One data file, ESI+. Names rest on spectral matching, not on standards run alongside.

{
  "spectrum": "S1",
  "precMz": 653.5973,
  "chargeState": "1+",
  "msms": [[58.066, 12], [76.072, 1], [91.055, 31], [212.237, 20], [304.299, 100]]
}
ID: Unassigned. Retention 282 s.

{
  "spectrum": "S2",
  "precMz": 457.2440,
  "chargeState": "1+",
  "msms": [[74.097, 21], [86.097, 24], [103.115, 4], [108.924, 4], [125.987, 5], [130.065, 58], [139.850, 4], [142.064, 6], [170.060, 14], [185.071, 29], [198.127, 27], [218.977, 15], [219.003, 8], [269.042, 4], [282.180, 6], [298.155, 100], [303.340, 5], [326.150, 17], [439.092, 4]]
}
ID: C24H33N4O5+; most likely C24H32N4O5 as [M+H]+. No structure assigned. (p = 0.93). Retention 261 s.
Fragment ions: m/z 326.150 C18H20N3O3+ | m/z 298.155 C17H20N3O2+ | m/z 198.127 C14H16N+ | m/z 185.071 C11H9N2O+ | m/z 170.060 C11H8NO+ | m/z 130.065 C9H8N+ | m/z 86.097 C5H12N+ | m/z 74.097 C4H12N+

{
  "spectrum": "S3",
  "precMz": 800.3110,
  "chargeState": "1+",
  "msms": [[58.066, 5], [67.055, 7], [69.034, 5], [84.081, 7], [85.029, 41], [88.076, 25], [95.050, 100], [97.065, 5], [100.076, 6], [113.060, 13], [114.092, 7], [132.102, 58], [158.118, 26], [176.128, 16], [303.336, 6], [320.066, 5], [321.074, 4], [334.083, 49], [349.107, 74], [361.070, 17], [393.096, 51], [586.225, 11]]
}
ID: C40H50NO16+; most likely C40H49NO16 as [M+H]+. No structure assigned. Likely class: Anthracyclines. (p = 0.99). Retention 222 s.
Fragment ions: m/z 586.225 C27H38O14+• | m/z 393.096 C22H17O7+ | m/z 349.107 C21H17O5+ | m/z 334.083 C20H14O5+• | m/z 176.128 C8H18NO3+ | m/z 158.118 C8H16NO2+ | m/z 132.102 C6H14NO2+ | m/z 114.092 C6H12NO+ | m/z 113.060 C6H9O2+ | m/z 100.076 C5H10NO+ | m/z 97.065 C6H9O+ | m/z 95.050 C6H7O+ | m/z 88.076 C4H10NO+ | m/z 85.029 C4H5O2+ | m/z 84.081 C5H10N+ | m/z 69.034 C4H5O+ | m/z 67.055 C5H7+ | m/z 58.066 C3H8N+

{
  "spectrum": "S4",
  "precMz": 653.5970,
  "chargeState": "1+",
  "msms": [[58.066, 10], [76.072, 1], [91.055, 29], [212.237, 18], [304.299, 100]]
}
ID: No annotation. Retention 288 s.

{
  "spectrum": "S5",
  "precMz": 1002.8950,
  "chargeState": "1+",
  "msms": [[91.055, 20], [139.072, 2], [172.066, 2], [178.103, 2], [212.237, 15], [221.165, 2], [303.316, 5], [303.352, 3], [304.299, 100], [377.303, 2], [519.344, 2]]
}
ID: Not annotated. Retention 296 s.

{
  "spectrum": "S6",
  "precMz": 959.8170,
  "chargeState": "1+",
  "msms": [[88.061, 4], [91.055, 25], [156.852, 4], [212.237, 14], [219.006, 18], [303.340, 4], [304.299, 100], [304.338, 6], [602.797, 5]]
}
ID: Unknown. Retention 269 s.

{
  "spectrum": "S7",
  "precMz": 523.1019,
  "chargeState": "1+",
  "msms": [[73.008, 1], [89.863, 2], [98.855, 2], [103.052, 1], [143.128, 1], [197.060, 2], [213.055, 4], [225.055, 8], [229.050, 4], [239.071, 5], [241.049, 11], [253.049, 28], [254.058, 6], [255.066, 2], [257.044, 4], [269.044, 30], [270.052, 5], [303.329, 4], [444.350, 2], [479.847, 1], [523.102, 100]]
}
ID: C30H19O9+; most likely C30H18O9 as [M+H]+. No structure assigned. (p = 0.99). Retention 287 s.
Fragment ions: m/z 523.102 precursor | m/z 270.052 C15H10O5+• | m/z 269.044 C15H9O5+ | m/z 255.066 C15H11O4+ | m/z 254.058 C15H10O4+• | m/z 253.049 C15H9O4+ | m/z 241.049 C14H9O4+ | m/z 239.071 C15H11O3+ | m/z 229.050 C13H9O4+ | m/z 225.055 C14H9O3+ | m/z 213.055 C13H9O3+ | m/z 197.060 C13H9O2+
Structure candidates for C30H18O9 [M+H]+, most likely first: O=c1c(-c2ccc(O)c(Oc3ccc(-c4coc5cc(O)cc(O)c5c4=O)cc3)c2)coc2cc(O)ccc12, p=0.10 | O=c1c(-c2ccc(Oc3cc(-c4coc5cc(O)cc(O)c5c4=O)ccc3O)cc2)coc2cc(O)ccc12, p=0.09 | something else, p=0.81

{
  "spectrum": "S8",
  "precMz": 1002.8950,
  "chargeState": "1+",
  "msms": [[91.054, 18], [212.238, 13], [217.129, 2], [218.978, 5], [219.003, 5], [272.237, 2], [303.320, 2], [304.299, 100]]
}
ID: No annotation. Retention 284 s.

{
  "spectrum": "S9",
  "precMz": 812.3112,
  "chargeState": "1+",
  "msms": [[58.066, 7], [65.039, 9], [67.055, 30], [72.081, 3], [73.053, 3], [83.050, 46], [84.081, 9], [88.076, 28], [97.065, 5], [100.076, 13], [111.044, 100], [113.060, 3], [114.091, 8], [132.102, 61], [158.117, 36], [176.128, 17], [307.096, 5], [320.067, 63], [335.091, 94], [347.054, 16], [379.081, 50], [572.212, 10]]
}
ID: C41H50NO16+; most likely C41H49NO16 as [M+H]+. No structure assigned. Likely class: Anthracyclines. (p = 0.98). Retention 223 s.
Fragment ions: m/z 572.212 C26H36O14+• | m/z 379.081 C21H15O7+ | m/z 347.054 C20H11O6+ | m/z 335.091 C20H15O5+ | m/z 320.067 C19H12O5+• | m/z 176.128 C8H18NO3+ | m/z 158.117 C8H16NO2+ | m/z 132.102 C6H14NO2+ | m/z 114.091 C6H12NO+ | m/z 111.044 C6H7O2+ | m/z 100.076 C5H10NO+ | m/z 97.065 C6H9O+ | m/z 88.076 C4H10NO+ | m/z 84.081 C5H10N+ | m/z 83.050 C5H7O+ | m/z 67.055 C5H7+ | m/z 65.039 C5H5+ | m/z 58.066 C3H8N+
Structure candidates for C41H49NO16 [M+H]+, most likely first: 1-Hydroxyauramycin B, COC(=O)C1c2cc3c(c(O)c2C(OC2CC(N(C)C)C(OC4CC5OC6CC(=O)C(C)OC6OC5C(C)O4)C(C)O2)CC1(C)O)C(=O)c1c(O)ccc(O)c1C3=O, p=0.43 | COC(=O)C1c2c(O)c3c(c(O)c2C(OC2CC(N(C)C)C(OC4CC5OC6CC(=O)C(C)OC6OC5C(C)O4)C(C)O2)CC1(C)O)C(=O)c1c(O)cccc1C3=O, p=0.05 | something else, p=0.52

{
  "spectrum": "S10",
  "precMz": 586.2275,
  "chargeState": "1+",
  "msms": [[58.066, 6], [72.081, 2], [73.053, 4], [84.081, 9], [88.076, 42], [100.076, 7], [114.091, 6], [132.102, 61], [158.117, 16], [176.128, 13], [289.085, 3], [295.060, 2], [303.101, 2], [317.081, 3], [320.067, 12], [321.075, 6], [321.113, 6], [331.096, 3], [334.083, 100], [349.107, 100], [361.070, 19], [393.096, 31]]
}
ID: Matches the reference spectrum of Pyrromycin. Formula C30H35NO11, ion [M+H]+, structure CCC1(O)CC(OC2CC(N(C)C)C(O)C(C)O2)c2c(cc3c(c2O)C(=O)c2c(O)ccc(O)c2C3=O)C1C(=O)OC. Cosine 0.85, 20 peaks. Retention 249 s.
Fragment ions: m/z 393.096 C22H17O7+ | m/z 349.107 C21H17O5+ | m/z 334.083 C20H14O5+• | m/z 321.113 C20H17O4+ | m/z 317.081 C20H13O4+ | m/z 176.128 C8H18NO3+ (*OC1CC(N(C)C)C(O)C(C)O1) | m/z 158.117 C8H16NO2+ (*C1CC(N(C)C)C(O)C(C)O1) | m/z 132.102 C6H14NO2+ | m/z 114.091 C6H12NO+ | m/z 100.076 C5H10NO+ | m/z 88.076 C4H10NO+ | m/z 84.081 C5H10N+ | m/z 72.081 C4H10N+ | m/z 58.066 C3H8N+

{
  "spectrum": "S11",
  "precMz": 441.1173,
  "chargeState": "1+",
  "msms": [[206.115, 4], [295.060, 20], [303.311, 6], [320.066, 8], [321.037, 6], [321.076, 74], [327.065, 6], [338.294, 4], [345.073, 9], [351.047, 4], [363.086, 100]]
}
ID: C23H21O9+; most likely C23H20O9 as [M+H]+. No structure assigned. Likely class: Naphthacenes. (p = 0.98). Retention 301 s.
Fragment ions: m/z 363.086 C21H15O6+ loss of C2H6O3 | m/z 327.065 C21H11O4+ | m/z 321.076 C19H13O5+ | m/z 295.060 C17H11O5+

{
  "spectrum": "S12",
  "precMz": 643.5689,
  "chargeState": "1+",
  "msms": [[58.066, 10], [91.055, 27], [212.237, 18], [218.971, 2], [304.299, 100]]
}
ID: Unknown. Retention 269 s.

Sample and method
Species: Streptomyces sp.
MS platform: Q Exactive HF
Method: high mass range acquisition
Study: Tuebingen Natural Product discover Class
